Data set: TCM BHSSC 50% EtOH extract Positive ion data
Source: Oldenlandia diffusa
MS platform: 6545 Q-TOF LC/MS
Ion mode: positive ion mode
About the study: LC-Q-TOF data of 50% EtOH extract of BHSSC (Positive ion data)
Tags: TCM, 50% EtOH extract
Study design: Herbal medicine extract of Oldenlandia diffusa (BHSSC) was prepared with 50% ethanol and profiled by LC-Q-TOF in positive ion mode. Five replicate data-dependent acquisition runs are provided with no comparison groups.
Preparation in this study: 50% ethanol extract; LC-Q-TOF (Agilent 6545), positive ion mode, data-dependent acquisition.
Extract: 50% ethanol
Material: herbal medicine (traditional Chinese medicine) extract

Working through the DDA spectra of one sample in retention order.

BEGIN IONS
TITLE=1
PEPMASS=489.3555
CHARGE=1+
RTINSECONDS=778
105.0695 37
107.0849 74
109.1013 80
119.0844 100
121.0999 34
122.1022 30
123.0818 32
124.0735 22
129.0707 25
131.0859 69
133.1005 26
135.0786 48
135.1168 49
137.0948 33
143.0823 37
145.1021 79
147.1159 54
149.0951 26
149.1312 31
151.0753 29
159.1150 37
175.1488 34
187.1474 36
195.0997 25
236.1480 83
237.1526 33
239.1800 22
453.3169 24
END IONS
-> The ion is C30H49O5+.
Structure candidates for C30H48O5 [M+H]+, most likely first: Asiatic Acid, CC1CCC2(C(=O)O)CCC3(C)C(=CCC4C5(C)CC(O)C(O)C(C)(CO)C5CCC43C)C2C1C, p=0.12; something else, p=0.88
Peak assignments: 239.1800 C18H23+; 195.0997 C11H15O3+; 187.1474 C14H19+; 175.1488 C13H19+; 159.1150 C12H15+; 151.0753 C9H11O2+; 149.1312 C11H17+; 149.0951 C10H13O+; 147.1159 C11H15+; 145.1021 C11H13+; 137.0948 C9H13O+; 135.1168 C10H15+; 135.0786 C9H11O+; 131.0859 C10H11+; 129.0707 C10H9+; 119.0844 C9H11+; 109.1013 C8H13+; 107.0849 C8H11+; 105.0695 C8H9+

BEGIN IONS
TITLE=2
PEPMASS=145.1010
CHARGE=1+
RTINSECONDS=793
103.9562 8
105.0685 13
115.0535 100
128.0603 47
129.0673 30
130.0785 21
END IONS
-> The ion is C11H13+.
Peak assignments: 115.0535 C9H7+ (loss of C2H6); 105.0685 C8H9+ (loss of C3H4)

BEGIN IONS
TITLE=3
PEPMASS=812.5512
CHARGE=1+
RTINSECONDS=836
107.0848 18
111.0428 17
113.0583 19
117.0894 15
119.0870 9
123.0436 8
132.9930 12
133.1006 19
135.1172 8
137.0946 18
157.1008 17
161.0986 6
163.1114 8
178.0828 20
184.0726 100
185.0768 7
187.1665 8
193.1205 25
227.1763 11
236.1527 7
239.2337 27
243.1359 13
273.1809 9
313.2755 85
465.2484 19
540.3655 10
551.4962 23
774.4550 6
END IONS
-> The ion is best explained as C41H82NO12S+.
Peak assignments: 465.2484 C22H41O8S+; 243.1359 C16H19O2+; 193.1205 C12H17O2+; 163.1114 C11H15O+; 161.0986 C8H17OS+; 157.1008 C12H13+; 137.0946 C9H13O+; 135.1172 C10H15+; 123.0436 C7H7O2+; 119.0870 C6H15S+; 117.0894 C6H13O2+; 113.0583 C6H9O2+; 111.0428 C6H7O2+; 107.0848 C8H11+

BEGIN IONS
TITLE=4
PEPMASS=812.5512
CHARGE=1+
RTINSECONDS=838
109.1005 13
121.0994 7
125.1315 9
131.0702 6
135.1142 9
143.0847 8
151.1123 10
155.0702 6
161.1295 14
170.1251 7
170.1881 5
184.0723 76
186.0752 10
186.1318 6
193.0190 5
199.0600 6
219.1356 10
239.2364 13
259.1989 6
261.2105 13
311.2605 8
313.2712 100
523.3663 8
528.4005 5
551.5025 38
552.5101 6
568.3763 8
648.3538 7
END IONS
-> sulfoquinovosyldiacylglycerol; SQDG 16:0_16:0; C41H78O12S; [M+NH4]+. Branching and the place of the chain on the backbone are not determined.
Peak assignments: 552.5101 C38H66NO+; 551.5025 C35H67O4+; 523.3663 C27H55O7S+; 313.2712 C19H37O3+; 239.2364 C16H31O+; 219.1356 C14H19O2+; 199.0600 C9H11O5+; 186.1318 C10H20NS+; 155.0702 C8H11O3+; 151.1123 C10H15O+; 143.0847 C11H11+; 131.0702 C6H11O3+; 125.1315 C9H17+; 109.1005 C8H13+

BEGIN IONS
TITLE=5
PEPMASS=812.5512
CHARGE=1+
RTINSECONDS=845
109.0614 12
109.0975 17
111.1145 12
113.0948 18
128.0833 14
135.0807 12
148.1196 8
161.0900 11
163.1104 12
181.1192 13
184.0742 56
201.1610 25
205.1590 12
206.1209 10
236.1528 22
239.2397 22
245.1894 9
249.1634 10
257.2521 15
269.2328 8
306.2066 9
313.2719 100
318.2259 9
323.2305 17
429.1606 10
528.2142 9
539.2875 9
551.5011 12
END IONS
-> Level 4: C41H82NO12S+.
Peak assignments: 551.5011 C35H67O4+; 539.2875 C25H47O10S+; 313.2719 C19H37O3+; 249.1634 C19H21+; 245.1894 C17H25O+; 206.1209 C9H20NO2S+; 205.1590 C14H21O+; 184.0742 C12H10NO+; 163.1104 C11H15O+; 135.0807 C9H11O+; 113.0948 C7H13O+

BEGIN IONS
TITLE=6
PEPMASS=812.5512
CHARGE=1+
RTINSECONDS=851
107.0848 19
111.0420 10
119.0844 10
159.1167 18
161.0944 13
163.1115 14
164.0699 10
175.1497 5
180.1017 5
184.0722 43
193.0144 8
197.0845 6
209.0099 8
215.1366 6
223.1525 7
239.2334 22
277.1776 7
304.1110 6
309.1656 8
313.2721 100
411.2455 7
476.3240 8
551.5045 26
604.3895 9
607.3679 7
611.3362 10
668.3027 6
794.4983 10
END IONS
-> Level 4: C41H82NO12S+.
Peak assignments: 607.3679 C30H55O12+; 476.3240 C24H46NO8+; 313.2721 C19H37O3+; 309.1656 C21H25S+; 277.1776 C17H25O3+; 209.0099 C6H9O6S+; 197.0845 C7H17O4S+; 193.0144 C6H9O5S+; 180.1017 C10H14NO2+; 175.1497 C10H23S+; 164.0699 C9H10NO2+; 163.1115 C11H15O+; 161.0944 C11H13O+; 159.1167 C12H15+; 119.0844 C9H11+; 107.0848 C8H11+

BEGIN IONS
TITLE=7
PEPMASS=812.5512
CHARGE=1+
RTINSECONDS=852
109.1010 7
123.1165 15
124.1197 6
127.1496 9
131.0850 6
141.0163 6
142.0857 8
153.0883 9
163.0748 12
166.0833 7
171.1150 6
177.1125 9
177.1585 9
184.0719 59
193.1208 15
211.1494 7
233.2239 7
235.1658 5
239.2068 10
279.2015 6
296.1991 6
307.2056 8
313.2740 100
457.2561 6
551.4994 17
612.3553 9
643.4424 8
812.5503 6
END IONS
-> SQDG 16:0_16:0, C41H78O12S, [M+NH4]+; sulfoquinovosyldiacylglycerol by its class-specific fragments.
Peak assignments: 812.5503 C41H82NO12S+ precursor; 643.4424 C32H67O10S+ (loss of C9H15NO2); 551.4994 C35H67O4+; 313.2740 C19H37O3+; 296.1991 C20H26NO+; 233.2239 C17H29+; 211.1494 C13H23S+; 193.1208 C12H17O2+; 171.1150 C13H15+; 163.0748 C10H11O2+; 142.0857 C7H12NO2+; 131.0850 C10H11+; 123.1165 C9H15+; 109.1010 C8H13+

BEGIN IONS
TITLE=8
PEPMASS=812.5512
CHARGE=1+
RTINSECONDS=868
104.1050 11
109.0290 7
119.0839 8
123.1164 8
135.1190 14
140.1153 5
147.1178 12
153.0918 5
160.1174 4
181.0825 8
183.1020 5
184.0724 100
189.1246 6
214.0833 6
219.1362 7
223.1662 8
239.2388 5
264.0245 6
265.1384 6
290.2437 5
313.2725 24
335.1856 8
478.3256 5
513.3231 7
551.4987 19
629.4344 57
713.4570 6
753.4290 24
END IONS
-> Formula only (level 4): ion C41H82NO12S+; adduct uncertain.
Peak assignments: 713.4570 C39H69O9S+ (loss of C2H13NO3); 551.4987 C35H67O4+; 513.3231 C24H49O11+; 313.2725 C19H37O3+; 219.1362 C14H19O2+; 183.1020 C10H15O3+; 153.0918 C9H13O2+; 123.1164 C9H15+; 119.0839 C9H11+; 109.0290 C6H5O2+

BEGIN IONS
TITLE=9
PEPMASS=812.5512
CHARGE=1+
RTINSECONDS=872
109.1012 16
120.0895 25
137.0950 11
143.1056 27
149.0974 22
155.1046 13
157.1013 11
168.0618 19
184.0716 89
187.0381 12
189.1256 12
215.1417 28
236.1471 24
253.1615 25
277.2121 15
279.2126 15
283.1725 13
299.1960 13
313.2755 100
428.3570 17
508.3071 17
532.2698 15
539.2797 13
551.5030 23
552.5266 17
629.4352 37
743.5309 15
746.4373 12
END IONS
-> Formula only (level 4): ion C41H82NO12S+; adduct uncertain.
Peak assignments: 551.5030 C35H67O4+; 508.3071 C24H46NO10+; 428.3570 C25H50NO2S+; 279.2126 C18H31S+; 215.1417 C15H19O+; 189.1256 C13H17O+; 187.0381 C11H7O3+; 157.1013 C12H13+; 143.1056 C8H15O2+; 137.0950 C9H13O+; 109.1012 C8H13+

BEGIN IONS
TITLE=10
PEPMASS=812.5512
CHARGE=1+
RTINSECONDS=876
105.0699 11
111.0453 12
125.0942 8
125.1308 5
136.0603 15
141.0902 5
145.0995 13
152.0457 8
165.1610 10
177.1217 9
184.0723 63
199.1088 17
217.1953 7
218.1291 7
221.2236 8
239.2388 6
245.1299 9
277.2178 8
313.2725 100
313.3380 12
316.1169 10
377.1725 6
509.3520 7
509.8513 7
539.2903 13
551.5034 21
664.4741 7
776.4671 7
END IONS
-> Head-group and chain ions give sulfoquinovosyldiacylglycerol: SQDG 16:0_16:0, C41H78O12S, [M+NH4]+.
Peak assignments: 551.5034 C35H67O4+; 509.3520 C26H53O7S+; 377.1725 C24H25O4+; 313.2725 C19H37O3+; 277.2178 C15H33O2S+; 245.1299 C19H17+; 217.1953 C16H25+; 145.0995 C11H13+; 141.0902 C8H13O2+; 136.0603 C4H10NO4+; 125.1308 C9H17+; 125.0942 C8H13O+; 105.0699 C8H9+

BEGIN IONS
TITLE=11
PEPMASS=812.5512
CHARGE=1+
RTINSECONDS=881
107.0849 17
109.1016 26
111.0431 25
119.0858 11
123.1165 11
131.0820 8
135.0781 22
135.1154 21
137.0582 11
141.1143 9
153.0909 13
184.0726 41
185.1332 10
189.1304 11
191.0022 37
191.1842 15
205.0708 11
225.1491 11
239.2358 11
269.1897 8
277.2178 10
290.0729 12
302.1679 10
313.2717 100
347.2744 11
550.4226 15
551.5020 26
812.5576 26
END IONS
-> sulfoquinovosyldiacylglycerol; SQDG 16:0_16:0; C41H78O12S; [M+NH4]+. The spectrum gives chain length, not branching or attachment site.
Peak assignments: 812.5576 C41H82NO12S+ precursor; 551.5020 C35H67O4+; 313.2717 C19H37O3+; 290.0729 C7H16NO11+; 277.2178 C15H33O2S+; 269.1897 C19H25O+; 239.2358 C16H31O+; 225.1491 C13H21O3+; 205.0708 C8H13O6+; 191.0022 C2H7O10+; 189.1304 C10H21OS+; 185.1332 C14H17+; 153.0909 C9H13O2+; 137.0582 C8H9O2+; 135.1154 C10H15+; 123.1165 C9H15+; 119.0858 C9H11+; 111.0431 C6H7O2+; 109.1016 C8H13+; 107.0849 C8H11+

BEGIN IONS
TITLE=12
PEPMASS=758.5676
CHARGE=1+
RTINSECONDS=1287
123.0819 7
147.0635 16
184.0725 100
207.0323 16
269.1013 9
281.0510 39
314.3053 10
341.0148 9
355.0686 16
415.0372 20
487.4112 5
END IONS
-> phosphatidylcholine; PC 34:2; C42H80NO8P; [M+H]+. Only the total of carbons and double bonds is known.
Peak assignments: 487.4112 C32H55O3+; 314.3053 C19H40NO2+; 184.0725 C5H15NO4P+; 147.0635 C6H11O4+

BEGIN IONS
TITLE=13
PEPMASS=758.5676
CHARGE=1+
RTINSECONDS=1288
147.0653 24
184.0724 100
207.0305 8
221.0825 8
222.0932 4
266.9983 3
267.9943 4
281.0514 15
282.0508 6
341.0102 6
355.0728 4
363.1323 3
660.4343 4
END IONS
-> PC 34:2, C42H80NO8P, [M+H]+; phosphatidylcholine by its class-specific fragments. Only the total of carbons and double bonds is known.
Peak assignments: 282.0508 C12H13NO5P+; 184.0724 C5H15NO4P+; 147.0653 C6H11O4+

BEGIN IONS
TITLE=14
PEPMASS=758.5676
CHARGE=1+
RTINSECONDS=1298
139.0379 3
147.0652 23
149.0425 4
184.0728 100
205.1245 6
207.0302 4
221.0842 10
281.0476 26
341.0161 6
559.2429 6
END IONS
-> Level 3: PC 34:2 | C42H80NO8P | [M+H]+.
Peak assignments: 184.0728 C5H15NO4P+; 147.0652 C6H11O4+

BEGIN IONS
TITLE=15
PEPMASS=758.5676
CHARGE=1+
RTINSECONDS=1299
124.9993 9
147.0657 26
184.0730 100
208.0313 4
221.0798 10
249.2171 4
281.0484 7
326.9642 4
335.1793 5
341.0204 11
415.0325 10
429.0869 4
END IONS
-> Lipid: PC 34:2 (C42H80NO8P, [M+H]+). Sum composition; the individual chains are not resolved.
Peak assignments: 221.0798 C12H13O4+; 184.0730 C5H15NO4P+; 147.0657 C6H11O4+; 124.9993 C2H6O4P+

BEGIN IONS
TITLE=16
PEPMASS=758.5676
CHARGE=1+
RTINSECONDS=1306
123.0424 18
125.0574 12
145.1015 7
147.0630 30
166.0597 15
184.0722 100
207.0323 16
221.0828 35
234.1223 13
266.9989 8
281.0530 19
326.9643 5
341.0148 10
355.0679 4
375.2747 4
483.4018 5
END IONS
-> PC 34:2, C42H80NO8P, [M+H]+; phosphatidylcholine by its class-specific fragments.
Peak assignments: 483.4018 C29H55O5+; 184.0722 C5H15NO4P+; 145.1015 C11H13+; 123.0424 C7H7O2+

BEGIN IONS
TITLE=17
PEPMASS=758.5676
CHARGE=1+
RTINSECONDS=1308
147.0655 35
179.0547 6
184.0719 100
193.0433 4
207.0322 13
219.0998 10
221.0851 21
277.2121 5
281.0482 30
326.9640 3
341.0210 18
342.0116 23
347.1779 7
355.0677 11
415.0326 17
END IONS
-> [M+H]+ of PC 34:2, C42H80NO8P (rule-based lipid annotation). Sum composition; the individual chains are not resolved.
Peak assignments: 219.0998 C13H15O3+; 184.0719 C5H15NO4P+; 147.0655 C6H11O4+

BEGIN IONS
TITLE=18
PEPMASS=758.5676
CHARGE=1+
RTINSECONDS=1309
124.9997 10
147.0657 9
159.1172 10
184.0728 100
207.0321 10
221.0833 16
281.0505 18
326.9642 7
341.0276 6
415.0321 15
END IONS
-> Fragments are those of a phosphatidylcholine. Mass fits PC 34:2, C42H80NO8P, as [M+H]+. Only the total of carbons and double bonds is known.
Peak assignments: 184.0728 C5H15NO4P+; 159.1172 C12H15+; 147.0657 C6H11O4+; 124.9997 C2H6O4P+

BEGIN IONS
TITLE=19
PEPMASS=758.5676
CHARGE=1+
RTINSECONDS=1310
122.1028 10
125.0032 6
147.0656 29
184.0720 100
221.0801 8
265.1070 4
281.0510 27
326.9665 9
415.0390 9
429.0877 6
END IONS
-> PC 34:2, C42H80NO8P, [M+H]+; phosphatidylcholine by its class-specific fragments.
Peak assignments: 221.0801 C12H13O4+; 184.0720 C5H15NO4P+; 147.0656 C6H11O4+

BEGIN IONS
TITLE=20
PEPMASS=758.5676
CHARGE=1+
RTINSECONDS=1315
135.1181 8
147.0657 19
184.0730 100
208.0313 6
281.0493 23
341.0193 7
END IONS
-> Level 3: PC 34:2 | C42H80NO8P | [M+H]+. Only the total of carbons and double bonds is known.
Peak assignments: 184.0730 C5H15NO4P+; 147.0657 C6H11O4+

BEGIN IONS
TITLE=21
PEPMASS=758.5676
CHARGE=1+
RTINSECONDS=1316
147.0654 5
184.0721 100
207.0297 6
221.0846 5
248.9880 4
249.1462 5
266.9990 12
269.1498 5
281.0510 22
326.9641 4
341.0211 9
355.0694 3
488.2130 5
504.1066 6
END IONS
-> Level 3: PC 34:2 | C42H80NO8P | [M+H]+. Only the total of carbons and double bonds is known.
Peak assignments: 269.1498 C11H26O5P+; 249.1462 C15H21O3+; 207.0297 C10H7O5+; 184.0721 C5H15NO4P+; 147.0654 C6H11O4+

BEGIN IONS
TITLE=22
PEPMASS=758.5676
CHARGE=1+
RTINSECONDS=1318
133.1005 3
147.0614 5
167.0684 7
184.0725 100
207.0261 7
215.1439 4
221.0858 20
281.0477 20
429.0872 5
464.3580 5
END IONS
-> [M+H]+ of PC 34:2, C42H80NO8P (rule-based lipid annotation). Only the total of carbons and double bonds is known.
Peak assignments: 215.1439 C15H19O+; 207.0261 C3H12O8P+; 184.0725 C5H15NO4P+; 167.0684 C9H11O3+
